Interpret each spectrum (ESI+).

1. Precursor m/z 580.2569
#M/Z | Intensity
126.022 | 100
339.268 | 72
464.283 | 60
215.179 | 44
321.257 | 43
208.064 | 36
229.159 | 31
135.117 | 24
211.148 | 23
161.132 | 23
Level 3: C26H45NO9S2 | [M+H]+ | S(=O)(=O)(O)OC1CCC2(C)C(CCC3C2CC(O)C2(C)C(C(C)CCC(=O)NCCS(=O)(=O)O)CCC32)C1 or isomer Could also be CC(CCC(=O)NCCS(=O)(=O)O)C1CCC2C3C(O)CC4CC(OS(=O)(=O)O)CCC4(C)C3CCC12C. Eluted at 4.0 min.
Peaks: 126.022 C2H8NO3S+; 135.117 C10H15+; 161.132 C12H17+; 208.064 C7H14NO4S+; 211.148 C16H19+; 215.179 C16H23+; 229.159 C16H21O+; 321.257 C24H33+; 339.268 C24H35O+

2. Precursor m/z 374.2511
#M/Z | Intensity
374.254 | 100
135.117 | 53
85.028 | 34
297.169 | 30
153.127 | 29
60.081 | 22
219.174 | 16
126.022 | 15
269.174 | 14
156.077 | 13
Lipid: CAR 12:1;O2 (C19H35NO6, [M+H]+). Eluted at 4.1 min.
Peaks: 60.081 C3H10N+; 85.028 C4H5O2+; 135.117 C10H15+; 153.127 C10H17O+; 269.174 C15H25O4+; 297.169 C16H25O5+ loss of C3H11NO; 374.254 precursor

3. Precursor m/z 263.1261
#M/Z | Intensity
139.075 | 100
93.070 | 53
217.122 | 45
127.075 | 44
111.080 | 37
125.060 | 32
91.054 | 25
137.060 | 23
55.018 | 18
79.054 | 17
The ion is C15H19O4+. (p = 1.00). Eluted at 4.1 min.
Peaks: 55.018 C3H3O+; 79.054 C6H7+; 91.054 C7H7+; 93.070 C7H9+; 111.080 C7H11O+; 125.060 C7H9O2+; 127.075 C7H11O2+; 137.060 C8H9O2+; 139.075 C8H11O2+; 217.122 C14H17O2+ loss of CH2O2

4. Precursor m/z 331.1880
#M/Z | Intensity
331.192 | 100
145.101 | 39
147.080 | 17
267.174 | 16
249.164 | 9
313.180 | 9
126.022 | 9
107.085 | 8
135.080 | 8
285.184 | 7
The ion is C20H27O4+. (p = 1.00). Eluted at 4.2 min.
Peaks: 107.085 C8H11+; 135.080 C9H11O+; 145.101 C11H13+; 147.080 C10H11O+; 249.164 C19H21+ loss of CH6O4; 267.174 C19H23O+ loss of CH2O2 + H2O; 285.184 C19H25O2+ loss of CH2O2; 313.180 C20H25O3+ loss of H2O; 331.192 precursor

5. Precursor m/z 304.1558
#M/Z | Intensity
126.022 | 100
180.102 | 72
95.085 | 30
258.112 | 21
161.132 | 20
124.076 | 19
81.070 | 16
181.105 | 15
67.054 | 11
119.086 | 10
The ion is C14H26NO4S+. Class: Fatty Acyls. (p = 0.99). Eluted at 4.2 min.
Peaks: 67.054 C5H7+; 81.070 C6H9+; 95.085 C7H11+; 119.086 C9H11+; 124.076 C7H10NO+; 126.022 C2H8NO3S+; 161.132 C12H17+; 180.102 C10H14NO2+

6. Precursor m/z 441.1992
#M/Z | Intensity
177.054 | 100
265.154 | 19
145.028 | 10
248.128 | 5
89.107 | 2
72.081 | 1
C24H28N2O6, seen as [M+H]+; assigned to Diferuloyl putrescine, COc1cc(C=CC(=O)NCCCCNC(=O)C=Cc2ccc(O)c(OC)c2)ccc1O. Class: Cinnamic acids and derivatives. (p = 0.95). Eluted at 4.2 min.
Peaks: 145.028 C9H5O2+; 177.054 C10H9O3+ feruloyl acylium; 248.128 C14H18NO3+ (piece *CCCCNC(=O)C=Cc1ccc(O)c(OC)c1); 265.154 C14H21N2O3+ (piece *NCCCCNC(=O)C=Cc1ccc(O)c(OC)c1)
Ranked candidates for C24H28N2O6 [M+H]+: Diferuloyl putrescine, COc1cc(C=CC(=O)NCCCCNC(=O)C=Cc2ccc(O)c(OC)c2)ccc1O (95%); other (5%)

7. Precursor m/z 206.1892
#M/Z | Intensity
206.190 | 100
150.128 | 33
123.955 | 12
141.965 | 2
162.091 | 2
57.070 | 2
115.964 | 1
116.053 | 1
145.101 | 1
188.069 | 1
The ion is C14H24N+. (p = 0.99). Eluted at 4.2 min.
Peaks: 57.070 C4H9+; 150.128 C10H16N+ loss of C4H8; 206.190 precursor
Ranked candidates for C14H23N [M+H]+: N,N-dibutylaniline, CCCCN(CCCC)c1ccccc1 (14%); other (86%)

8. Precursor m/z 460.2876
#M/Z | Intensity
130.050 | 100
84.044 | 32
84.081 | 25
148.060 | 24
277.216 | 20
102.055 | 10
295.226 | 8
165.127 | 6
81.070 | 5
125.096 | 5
Ion C23H42NO8+, likely [M+H]+ of C23H41NO8; structure open. Class: Carboxylic acids and derivatives. (p = 0.92). Eluted at 4.2 min.
Peaks: 81.070 C6H9+; 84.044 C4H6NO+; 84.081 C5H10N+; 102.055 C4H8NO2+; 125.096 C8H13O+; 130.050 C5H8NO3+; 148.060 C5H10NO4+; 165.127 C11H17O+; 277.216 C18H29O2+; 295.226 C18H31O3+

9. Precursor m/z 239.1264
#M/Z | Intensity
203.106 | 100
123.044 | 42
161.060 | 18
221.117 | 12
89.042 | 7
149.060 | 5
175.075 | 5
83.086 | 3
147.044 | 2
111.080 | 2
Ion C13H19O4+, likely [M+H]+ of C13H18O4; structure open. (p = 0.92). Eluted at 4.3 min.
Peaks: 123.044 C7H7O2+; 149.060 C9H9O2+ loss of C4H10O2; 161.060 C10H9O2+ loss of C3H10O2; 175.075 C11H11O2+ loss of C2H8O2; 203.106 C13H15O2+ loss of 2 H2O; 221.117 C13H17O3+ loss of H2O
Ranked candidates for C13H18O4 [M+H]+: 7-(3,5-dihydroxyphenyl)heptanoic acid, O=C(O)CCCCCCc1cc(O)cc(O)c1 (in silico) (19%); other (81%)

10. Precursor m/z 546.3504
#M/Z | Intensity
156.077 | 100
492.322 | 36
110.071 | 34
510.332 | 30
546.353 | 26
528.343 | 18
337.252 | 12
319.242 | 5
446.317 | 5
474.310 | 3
Ion C30H48N3O6+, likely [M+H]+ of C30H47N3O6; structure open. Class: Steroids and steroid derivatives. (p = 0.97). Eluted at 4.3 min.
Peaks: 110.071 C5H8N3+; 156.077 C6H10N3O2+; 319.242 C24H31+; 337.252 C24H33O+; 446.317 C29H40N3O+; 492.322 C30H42N3O3+ loss of 3 H2O; 510.332 C30H44N3O4+ loss of 2 H2O; 528.343 C30H46N3O5+ loss of H2O; 546.353 precursor
Ranked candidates for C30H47N3O6 [M+H]+: His-CA, CC(CCC(=O)NC(Cc1cnc[nH]1)C(=O)O)C1CCC2C3C(O)CC4CC(O)CCC4(C)C3CC(O)C12C (14%); His-bMCA, CC(CCC(=O)NC(Cc1cnc[nH]1)C(=O)O)C1CCC2C3C(O)C(O)C4CC(O)CCC4(C)C3CCC12C (in silico) (8%); other (78%)

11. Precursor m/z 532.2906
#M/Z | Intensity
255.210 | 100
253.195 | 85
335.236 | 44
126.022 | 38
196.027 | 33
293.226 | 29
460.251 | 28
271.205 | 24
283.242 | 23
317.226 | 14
Ion C26H46NO8S+, likely [M+H]+ of C26H45NO8S; structure open. Class: Steroids and steroid derivatives. (p = 0.99). Eluted at 4.3 min.
Peaks: 126.022 C2H8NO3S+; 196.027 C5H10NO5S+; 253.195 C19H25+; 255.210 C19H27+; 271.205 C19H27O+; 283.242 C21H31+; 317.226 C24H29+; 335.236 C24H31O+; 460.251 C26H38NO4S+ loss of H8O4

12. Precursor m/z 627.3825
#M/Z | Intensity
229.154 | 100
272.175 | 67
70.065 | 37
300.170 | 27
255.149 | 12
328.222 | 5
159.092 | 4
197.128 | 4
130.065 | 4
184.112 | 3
The ion is C33H51N6O6+. Class: Polypeptides. (p = 0.99). Eluted at 4.3 min.
Peaks: 70.065 C4H8N+; 159.092 C10H11N2+; 229.154 C11H21N2O3+; 255.149 C16H19N2O+; 272.175 C16H22N3O+; 300.170 C17H22N3O2+; 328.222 C16H30N3O4+

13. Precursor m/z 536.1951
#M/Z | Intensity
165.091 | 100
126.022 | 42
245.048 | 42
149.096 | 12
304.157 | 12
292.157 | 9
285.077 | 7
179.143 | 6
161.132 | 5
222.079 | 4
No annotation. Eluted at 4.3 min.

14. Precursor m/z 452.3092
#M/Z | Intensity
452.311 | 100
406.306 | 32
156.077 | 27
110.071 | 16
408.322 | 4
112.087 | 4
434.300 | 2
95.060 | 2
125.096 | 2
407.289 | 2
Ion C24H42N3O5+, likely [M+H]+ of C24H41N3O5; structure open. Class: Carboxylic acids and derivatives. (p = 0.92). Eluted at 4.4 min.
Peaks: 95.060 C5H7N2+; 110.071 C5H8N3+; 112.087 C5H10N3+; 125.096 C8H13O+; 156.077 C6H10N3O2+; 406.306 C23H40N3O3+ loss of CH2O2; 407.289 C23H39N2O4+ loss of CH3NO; 408.322 C23H42N3O3+ loss of CO2; 434.300 C24H40N3O4+ loss of H2O; 452.311 precursor
Ranked candidates for C24H41N3O5 [M+H]+: O=C(O)CCCCCCCCCCCCCCCCC(=O)NC(Cc1cnc[nH]1)C(=O)O (in silico) (12%); O=C(CCCCCCCC1OC1CCCCCCCCO)NC(Cc1cnc[nH]1)C(=O)O (in silico) (4%); other (84%)

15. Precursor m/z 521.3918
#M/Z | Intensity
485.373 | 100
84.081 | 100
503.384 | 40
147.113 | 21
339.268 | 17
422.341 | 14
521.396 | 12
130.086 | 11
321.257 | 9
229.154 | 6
Ion C30H53N2O5+, likely [M+H]+ of C30H52N2O5; structure open. Class: Steroids and steroid derivatives. (p = 0.93). Eluted at 4.4 min.
Peaks: 84.081 C5H10N+; 130.086 C6H12NO2+; 147.113 C6H15N2O2+; 229.154 C11H21N2O3+; 422.341 C29H44NO+ loss of CH9NO4; 485.373 C30H49N2O3+ loss of 2 H2O; 503.384 C30H51N2O4+ loss of H2O; 521.396 precursor

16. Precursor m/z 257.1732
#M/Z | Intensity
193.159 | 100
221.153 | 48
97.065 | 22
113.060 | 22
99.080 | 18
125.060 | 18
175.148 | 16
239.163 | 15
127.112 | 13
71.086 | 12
The ion is C14H25O4+. (p = 1.00). Eluted at 4.4 min.
Peaks: 71.086 C5H11+; 97.065 C6H9O+; 99.080 C6H11O+; 113.060 C6H9O2+; 125.060 C7H9O2+; 127.112 C8H15O+; 175.148 C13H19+ loss of CH6O4; 193.159 C13H21O+ loss of CH2O2 + H2O; 221.153 C14H21O2+ loss of 2 H2O; 239.163 C14H23O3+ loss of H2O

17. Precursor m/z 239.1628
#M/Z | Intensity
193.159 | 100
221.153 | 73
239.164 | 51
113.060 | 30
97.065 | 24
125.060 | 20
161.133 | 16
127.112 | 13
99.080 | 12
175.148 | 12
The ion is C14H23O3+. (p = 1.00). Eluted at 4.4 min.
Peaks: 97.065 C6H9O+; 99.080 C6H11O+; 113.060 C6H9O2+; 125.060 C7H9O2+; 127.112 C8H15O+; 161.133 C12H17+ loss of C2H6O3; 175.148 C13H19+ loss of CH2O2 + H2O; 193.159 C13H21O+ loss of CH2O2; 221.153 C14H21O2+ loss of H2O; 239.164 precursor
Ranked candidates for C14H22O3 [M+H]+: 3,4-Dimethyl-5-pentyl-2-furanpropanoic acid, CCCCCc1oc(CCC(=O)O)c(C)c1C (7%); other (93%)

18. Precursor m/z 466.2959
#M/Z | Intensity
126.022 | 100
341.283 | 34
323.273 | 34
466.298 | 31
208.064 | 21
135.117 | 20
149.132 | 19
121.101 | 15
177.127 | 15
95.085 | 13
Level 2: Taurolithocholic acid | C26H45NO5S | [M+H-H2O]+ | CC(CCC(=O)NCCS(=O)(=O)O)C1CCC2C3CCC4CC(O)CCC4(C)C3CCC12C. (Lipids and lipid-like molecules / Steroids and steroid derivatives). Eluted at 4.4 min.
Peaks: 95.085 C7H11+; 121.101 C9H13+; 126.022 C2H8NO3S+; 135.117 C10H15+; 149.132 C11H17+; 177.127 C12H17O+; 208.064 C7H14NO4S+ (piece *C(C)CCC(=O)NCCS(=O)(=O)O); 323.273 C24H35+; 341.283 C24H37O+; 466.298 precursor

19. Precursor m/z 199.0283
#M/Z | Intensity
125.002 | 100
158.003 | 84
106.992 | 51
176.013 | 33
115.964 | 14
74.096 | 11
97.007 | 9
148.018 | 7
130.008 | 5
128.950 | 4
Not annotated. Eluted at 4.4 min.

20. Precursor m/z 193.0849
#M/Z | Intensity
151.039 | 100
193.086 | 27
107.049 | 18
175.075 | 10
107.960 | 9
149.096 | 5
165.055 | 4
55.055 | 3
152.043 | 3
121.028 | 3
The ion is C11H13O3+. (p = 1.00). Eluted at 4.5 min.
Peaks: 107.049 C7H7O+ loss of C4H6O2; 149.096 C10H13O+ loss of CO2; 151.039 C8H7O3+ loss of C3H6; 165.055 C9H9O3+ loss of C2H4; 175.075 C11H11O2+ loss of H2O; 193.086 precursor

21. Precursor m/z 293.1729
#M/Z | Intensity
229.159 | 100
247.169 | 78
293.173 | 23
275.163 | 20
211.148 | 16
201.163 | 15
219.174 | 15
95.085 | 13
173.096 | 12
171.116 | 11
Ion C17H25O4+, likely [M+H]+ of C17H24O4; structure open. (p = 0.94). Eluted at 4.5 min.
Peaks: 95.085 C7H11+; 171.116 C13H15+; 173.096 C12H13O+; 201.163 C15H21+ loss of C2H4O4; 211.148 C16H19+ loss of CH6O4; 219.174 C15H23O+ loss of C2H2O3; 229.159 C16H21O+ loss of CH2O2 + H2O; 247.169 C16H23O2+ loss of CH2O2; 275.163 C17H23O3+ loss of H2O; 293.173 precursor
Ranked candidates for C17H24O4 [M+H]+: Aquilarabietic acid K, CC1(C(=O)O)CCCC2(C)C3CCC(=O)CC3C(=O)CC12 (40%); CC1(C(=O)O)CCCC2(C)C1CCC13OC1C(=O)CCC23 (6%); CC1(C(=O)O)CCCC2(C)C1CCC1=CC(=O)CCC12O (5%); other (49%)

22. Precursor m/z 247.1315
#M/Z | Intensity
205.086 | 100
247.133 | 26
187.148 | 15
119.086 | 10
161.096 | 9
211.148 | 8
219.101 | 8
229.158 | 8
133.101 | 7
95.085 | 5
The ion is C15H19O3+. (p = 0.99). Eluted at 4.5 min.
Peaks: 95.085 C7H11+; 119.086 C9H11+; 133.101 C10H13+; 161.096 C11H13O+ loss of C4H6O2; 205.086 C12H13O3+ loss of C3H6; 219.101 C13H15O3+ loss of C2H4; 247.133 precursor

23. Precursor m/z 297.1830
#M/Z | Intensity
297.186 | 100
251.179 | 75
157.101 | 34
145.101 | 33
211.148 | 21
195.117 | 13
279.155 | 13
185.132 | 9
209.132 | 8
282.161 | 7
The ion is C20H25O2+. Class: Prenol lipids. (p = 1.00). Eluted at 4.5 min.
Peaks: 145.101 C11H13+; 157.101 C12H13+; 185.132 C14H17+; 195.117 C15H15+; 209.132 C16H17+ loss of C4H8O2; 211.148 C16H19+ loss of C4H6O2; 251.179 C19H23+ loss of CH2O2; 297.186 precursor

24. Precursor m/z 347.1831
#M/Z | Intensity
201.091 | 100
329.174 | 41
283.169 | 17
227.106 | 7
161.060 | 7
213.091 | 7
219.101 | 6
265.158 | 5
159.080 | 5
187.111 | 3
The ion is C20H27O5+. Class: Prenol lipids. (p = 1.00). Eluted at 4.5 min.
Peaks: 159.080 C11H11O+; 161.060 C10H9O2+; 201.091 C13H13O2+; 213.091 C14H13O2+; 219.101 C13H15O3+; 227.106 C15H15O2+; 265.158 C19H21O+ loss of CH6O4; 283.169 C19H23O2+ loss of CH2O2 + H2O; 329.174 C20H25O4+ loss of H2O

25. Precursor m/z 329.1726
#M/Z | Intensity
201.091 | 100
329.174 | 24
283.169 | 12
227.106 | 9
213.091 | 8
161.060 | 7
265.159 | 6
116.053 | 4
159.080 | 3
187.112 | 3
The ion is C20H25O4+. Class: Prenol lipids. (p = 1.00). Eluted at 4.5 min.
Peaks: 161.060 C10H9O2+; 201.091 C13H13O2+; 213.091 C14H13O2+; 227.106 C15H15O2+; 265.159 C19H21O+ loss of CH2O2 + H2O; 283.169 C19H23O2+ loss of CH2O2; 329.174 precursor

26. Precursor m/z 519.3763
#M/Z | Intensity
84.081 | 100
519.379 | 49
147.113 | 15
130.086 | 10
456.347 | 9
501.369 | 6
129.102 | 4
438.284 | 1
Ion C30H51N2O5+, likely [M+H]+ of C30H50N2O5; structure open. Class: Steroids and steroid derivatives. (p = 0.76). Eluted at 4.6 min.
Peaks: 84.081 C5H10N+; 129.102 C6H13N2O+; 130.086 C6H12NO2+; 147.113 C6H15N2O2+; 456.347 C29H46NO3+ loss of CH5NO2; 501.369 C30H49N2O4+ loss of H2O; 519.379 precursor
Ranked candidates for C30H50N2O5 [M+H]+: CC(CCC(=O)NC(CCCCN)C(=O)O)C1CCC2C3C(=O)CC4CC(O)CCC4(C)C3CCC12C (in silico) (11%); CC(CCC(=O)NC(CCCCN)C(=O)O)C12CCC3C4C(O)CC5CC(O)CCC5(C)C4CCC31C2 (3%); other (86%)

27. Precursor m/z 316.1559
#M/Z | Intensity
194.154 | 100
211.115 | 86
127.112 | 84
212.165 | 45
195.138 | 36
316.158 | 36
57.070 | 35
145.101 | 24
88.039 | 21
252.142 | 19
The ion is C15H26NO4S+. (p = 0.96). Eluted at 4.6 min.
Peaks: 57.070 C4H9+; 88.039 C3H6NO2+; 127.112 C8H15O+; 145.101 C11H13+; 194.154 C12H20NO+; 195.138 C12H19O2+; 211.115 C12H19OS+; 212.165 C12H22NO2+; 252.142 C14H22NOS+ loss of CH2O2 + H2O; 316.158 precursor

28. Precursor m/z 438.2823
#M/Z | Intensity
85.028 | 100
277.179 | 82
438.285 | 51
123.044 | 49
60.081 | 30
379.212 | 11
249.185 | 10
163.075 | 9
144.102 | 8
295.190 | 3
CAR 17:4;O2, C24H39NO6, [M+H]+; acylcarnitine by its class-specific fragments. Eluted at 4.6 min.
Peaks: 60.081 C3H10N+; 85.028 C4H5O2+; 123.044 C7H7O2+; 144.102 C7H14NO2+; 163.075 C10H11O2+; 249.185 C16H25O2+; 277.179 C17H25O3+; 379.212 C21H31O6+ loss of C3H9N; 438.285 precursor

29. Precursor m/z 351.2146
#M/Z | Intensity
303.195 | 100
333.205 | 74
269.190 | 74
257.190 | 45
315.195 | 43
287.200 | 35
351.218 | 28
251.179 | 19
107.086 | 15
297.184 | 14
The ion is C20H31O5+. Class: Prenol lipids. (p = 1.00). Eluted at 4.6 min.
Peaks: 107.086 C8H11+; 251.179 C19H23+; 257.190 C18H25O+ loss of C2H6O4; 269.190 C19H25O+ loss of CH6O4; 287.200 C19H27O2+ loss of CH2O2 + H2O; 297.184 C20H25O2+ loss of 3 H2O; 303.195 C19H27O3+ loss of CH4O2; 315.195 C20H27O3+ loss of 2 H2O; 333.205 C20H29O4+ loss of H2O; 351.218 precursor

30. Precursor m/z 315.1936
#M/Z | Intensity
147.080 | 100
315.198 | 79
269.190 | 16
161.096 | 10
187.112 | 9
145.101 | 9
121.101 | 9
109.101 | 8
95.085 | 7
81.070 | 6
Not annotated. Eluted at 4.6 min.

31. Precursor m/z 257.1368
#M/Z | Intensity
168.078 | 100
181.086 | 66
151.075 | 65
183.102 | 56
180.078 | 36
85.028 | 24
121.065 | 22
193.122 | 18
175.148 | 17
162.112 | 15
Ion C13H21O5+, likely [M+H]+ of C13H20O5; structure open. (p = 0.96). Eluted at 4.6 min.
Peaks: 85.028 C4H5O2+; 121.065 C8H9O+; 151.075 C9H11O2+; 168.078 C9H12O3+•; 180.078 C10H12O3+•; 181.086 C10H13O3+ loss of C3H8O2; 183.102 C10H15O3+ loss of C3H6O2; 193.122 C12H17O2+ loss of CH2O2 + H2O

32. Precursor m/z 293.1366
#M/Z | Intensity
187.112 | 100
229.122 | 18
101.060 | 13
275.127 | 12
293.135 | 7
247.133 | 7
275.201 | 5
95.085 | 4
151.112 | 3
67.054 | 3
Ion C16H21O5+, likely [M+H]+ of C16H20O5; structure open. (p = 0.82). Eluted at 4.6 min.
Peaks: 101.060 C5H9O2+; 187.112 C13H15O+; 229.122 C15H17O2+ loss of CH2O2 + H2O; 247.133 C15H19O3+ loss of CH2O2; 275.127 C16H19O4+ loss of H2O; 293.135 precursor

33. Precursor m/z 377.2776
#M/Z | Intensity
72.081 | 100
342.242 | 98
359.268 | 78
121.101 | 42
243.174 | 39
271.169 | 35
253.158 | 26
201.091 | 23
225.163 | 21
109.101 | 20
Ion C22H37N2O3+, likely [M+H]+ of C22H36N2O3; structure open. (p = 0.93). Eluted at 4.6 min.
Peaks: 72.081 C4H10N+; 109.101 C8H13+; 121.101 C9H13+; 201.091 C13H13O2+; 243.174 C17H23O+; 342.242 C22H32NO2+ loss of H2O + NH3; 359.268 C22H35N2O2+ loss of H2O

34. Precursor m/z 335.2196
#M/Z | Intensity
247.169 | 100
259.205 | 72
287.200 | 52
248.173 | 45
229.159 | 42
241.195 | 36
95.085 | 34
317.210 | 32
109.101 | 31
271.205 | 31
Unknown. Eluted at 4.7 min.

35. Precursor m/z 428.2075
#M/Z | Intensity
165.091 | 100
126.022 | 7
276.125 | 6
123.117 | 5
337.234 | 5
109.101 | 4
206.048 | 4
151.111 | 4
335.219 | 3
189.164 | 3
The ion is C21H34NO6S+. (p = 0.95). Eluted at 4.7 min.
Peaks: 109.101 C8H13+; 123.117 C9H15+; 126.022 C2H8NO3S+; 165.091 C10H13O2+

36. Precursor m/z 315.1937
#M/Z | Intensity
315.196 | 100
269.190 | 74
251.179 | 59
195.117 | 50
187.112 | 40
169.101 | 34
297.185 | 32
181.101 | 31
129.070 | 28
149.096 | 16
The ion is C20H27O3+. (p = 1.00). Eluted at 4.7 min.
Peaks: 129.070 C10H9+; 149.096 C10H13O+; 169.101 C13H13+; 181.101 C14H13+; 187.112 C13H15O+; 195.117 C15H15+; 251.179 C19H23+ loss of CH2O2 + H2O; 269.190 C19H25O+ loss of CH2O2; 297.185 C20H25O2+ loss of H2O; 315.196 precursor

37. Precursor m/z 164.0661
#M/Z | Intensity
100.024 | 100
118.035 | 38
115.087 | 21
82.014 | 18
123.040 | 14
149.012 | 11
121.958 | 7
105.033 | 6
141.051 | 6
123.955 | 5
No annotation. Eluted at 4.7 min.

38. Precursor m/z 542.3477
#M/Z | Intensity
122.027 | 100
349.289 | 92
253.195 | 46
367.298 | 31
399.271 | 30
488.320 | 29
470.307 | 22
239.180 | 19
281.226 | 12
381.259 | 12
Ion C29H52NO6S+, likely [M+H]+ of C29H51NO6S; structure open. Class: Steroids and steroid derivatives. (p = 0.98). Eluted at 4.7 min.
Peaks: 122.027 C3H8NO2S+; 239.180 C18H23+; 253.195 C19H25+; 281.226 C21H29+; 349.289 C26H37+; 367.298 C26H39O+; 381.259 C26H37S+; 399.271 C26H39OS+; 470.307 C29H44NO2S+ loss of H8O4; 488.320 C29H46NO3S+ loss of 3 H2O

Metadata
Organism or sample type: Nasua nasua
Acquired on: Q Exactive
Preparation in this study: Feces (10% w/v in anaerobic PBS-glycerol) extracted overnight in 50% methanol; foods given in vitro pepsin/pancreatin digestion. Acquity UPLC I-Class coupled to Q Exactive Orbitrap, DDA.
Material: feces
Method: LC-MS/MS, Q Exactive, DDA
Extract: 50% methanol
Project: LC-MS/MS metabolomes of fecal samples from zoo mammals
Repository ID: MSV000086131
